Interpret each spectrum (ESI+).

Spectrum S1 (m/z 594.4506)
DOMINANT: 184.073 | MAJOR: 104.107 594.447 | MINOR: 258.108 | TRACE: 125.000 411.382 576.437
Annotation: LPC 23:0, C31H64NO7P, [M+H]+; lysophosphatidylcholine by its class-specific fragments. tR 567 s.
Annotated peaks: 104.107: C5H14NO+ | 125.000: C2H6O4P+ | 411.382: C26H51O3+ | 576.437: C31H63NO6P+ loss of H2O | 594.447: precursor

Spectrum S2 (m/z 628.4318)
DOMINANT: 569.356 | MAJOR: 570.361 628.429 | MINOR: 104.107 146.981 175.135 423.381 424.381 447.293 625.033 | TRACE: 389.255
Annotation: [M+Na]+ of LPC 24:1, C32H64NO7P. (p = 0.95). tR 546 s.
Annotated peaks: 104.107: C5H14NO+ | 423.381: C25H52NaO3+ | 569.356: C29H55NaO7P+ loss of C3H9N | 628.429: precursor

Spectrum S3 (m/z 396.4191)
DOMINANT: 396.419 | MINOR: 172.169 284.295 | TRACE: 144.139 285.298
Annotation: Composition C26H54NO+; not identified further. (p = 0.99). tR 652 s.
Ranked candidates for C26H53NO [M+H]+: 9% N-octyloctadecanamide, CCCCCCCCCCCCCCCCCC(=O)NCCCCCCCC | 7% 16-methyl-N-octylheptadecanamide, CCCCCCCCNC(=O)CCCCCCCCCCCCCCC(C)C | 3% N,N-dibutyloctadecanamide, CCCCCCCCCCCCCCCCCC(=O)N(CCCC)CCCC | 81% something else
Annotated peaks: 144.139: C8H18NO+ | 284.295: C18H38NO+ | 396.419: precursor

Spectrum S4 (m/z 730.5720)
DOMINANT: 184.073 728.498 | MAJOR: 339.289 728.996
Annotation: Composition C41H81NO7P+; not identified further. (p = 1.00). tR 582 s.
Annotated peaks: 339.289: C21H39O3+

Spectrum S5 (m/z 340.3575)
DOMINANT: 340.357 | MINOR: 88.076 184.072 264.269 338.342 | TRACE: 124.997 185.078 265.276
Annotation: No confident match or formula. tR 601 s.

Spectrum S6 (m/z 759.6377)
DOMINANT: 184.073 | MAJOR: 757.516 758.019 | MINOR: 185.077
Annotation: Level 3: SM 38:1;O2 | C43H87N2O6P | [M+H]+. tR 594 s.

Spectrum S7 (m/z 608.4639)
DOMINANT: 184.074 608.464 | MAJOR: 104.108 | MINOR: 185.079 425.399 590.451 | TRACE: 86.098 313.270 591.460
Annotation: Lipid: LPC 24:0 (C32H66NO7P, [M+H]+). tR 605 s.
Annotated peaks: 104.108: C5H14NO+ | 425.399: C27H53O3+ | 608.464: precursor

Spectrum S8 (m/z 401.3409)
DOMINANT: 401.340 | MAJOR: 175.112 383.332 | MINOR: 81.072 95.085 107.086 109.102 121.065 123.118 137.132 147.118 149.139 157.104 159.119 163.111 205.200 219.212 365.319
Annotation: Composition C27H45O2+; not identified further. Class: Steroids and steroid derivatives. (p = 1.00). tR 569 s.
Ranked candidates for C27H44O2 [M+H]+: 13% 7-Oxocholesterol, CC(C)CCCC(C)C1CCC2C3C(=O)C=C4CC(O)CCC4(C)C3CCC12C | 7% Calcidiol, C=C1CCC(O)CC1=CC=C1CCCC2(C)C1CCC2C(C)CCCC(C)(C)O | 7% CC(C)CCC1OC1(C)C1CCC2C3CC=C4CC(O)CCC4(C)C3CCC21C | 73% something else
Annotated peaks: 95.085: C7H11+ | 107.086: C8H11+ | 121.065: C8H9O+ | 123.118: C9H15+ | 163.111: C11H15O+ | 175.112: C12H15O+ | 219.212: C16H27+ | 365.319: C27H41+ loss of 2 H2O | 383.332: C27H43O+ loss of H2O | 401.340: precursor

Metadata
Source given for the study: food metagenome
Mass spectrometer: maXis
This injection: setting: solid material, frozen; method: C18 reverse phase UHPLC, ESI positive, Bruker maXis impact HD; extract: ethanol-water (19:1); material: Butterfish_raw
Study: GFOP - Food - Beverage - Data set 1
Tags: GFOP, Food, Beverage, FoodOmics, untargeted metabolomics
